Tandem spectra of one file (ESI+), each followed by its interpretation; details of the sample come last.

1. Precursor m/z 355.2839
s 50-100%:
245.226 [C18H29+], 263.237 [C18H31O+]
m 15-50%:
57.069 [C4H9+], 81.070 [C6H9+], 107.084 [C8H11+], 149.095 [C10H13O+], 337.274 [C21H37O3+]
w 0-15%:
55.052, 97.100, 109.100 [C8H13+], 121.100 [C9H13+], 133.100, 141.125, 163.148 [C12H19+]
Assignment: Likely formula C21H38O4 ([M+H]+, ion C21H39O4+). Likely class: Fatty Acyls. It comes off at 8.3 min.

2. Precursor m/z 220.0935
s 50-100%:
107.049 [C7H7O+]
m 15-50%:
77.039
w 0-15%:
51.023, 55.017, 69.033, 79.054 [C6H7+], 91.054, 114.055, 118.065
Assignment: Ion C10H13F3NO+; neutral C10H12F3NO, RDBE 4; structure open. It comes off at 2.7 min.

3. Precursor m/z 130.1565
s 50-100%:
41.038 [C3H5+], 57.069 [C4H9+]
m 15-50%:
59.929, 74.097 [C4H12N+], 88.952
w 0-15%:
43.018, 44.964, 56.050, 60.938, 61.047, 71.048, 73.935
Assignment: Ion formula C8H20N+; adduct and structure open. Likely class: Organonitrogen compounds. It comes off at 13.4 min.

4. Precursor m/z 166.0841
s 50-100%:
77.039 [C6H5+], 103.054 [C8H7+]
m 15-50%:
91.054 [C7H7+]
w 0-15%:
42.033, 51.023 [C4H3+], 65.039, 79.054 [C6H7+], 93.070, 102.046, 118.064, 119.073, 120.081 [C8H10N+]
Assignment: Ion formula C9H12NO2+; adduct and structure open. It comes off at 1.5 min.

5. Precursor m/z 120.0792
s 50-100%:
51.023 [C4H3+], 77.039 [C6H5+]
m 15-50%:
65.039 [C5H5+], 91.054 [C7H7+]
w 0-15%:
41.038, 42.033, 43.041, 63.023, 76.030, 102.046, 103.054, 118.065
Assignment: Ion formula C8H10N+; adduct and structure open. Likely class: Benzene and substituted derivatives. It comes off at 1.5 min.

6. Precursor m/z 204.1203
s 50-100%:
85.029 [C4H5O2+], 204.123 [C9H18NO4+ precursor]
m 15-50%:
60.081 [C3H10N+], 145.050 [C6H9O4+]
w 0-15%:
86.096, 87.100, 138.055, 144.101 [C7H14NO2+], 158.126
Assignment: Ion formula C9H18NO4+; adduct and structure open. It comes off at 1.3 min.

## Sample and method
Sample origin: Penicillium atrosanguineum
MS platform: 6545 Q-TOF LC/MS
Preparation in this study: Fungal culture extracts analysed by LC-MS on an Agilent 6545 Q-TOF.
Study: Phoenicin switch: Penicillium atrosanguineum on various growth media
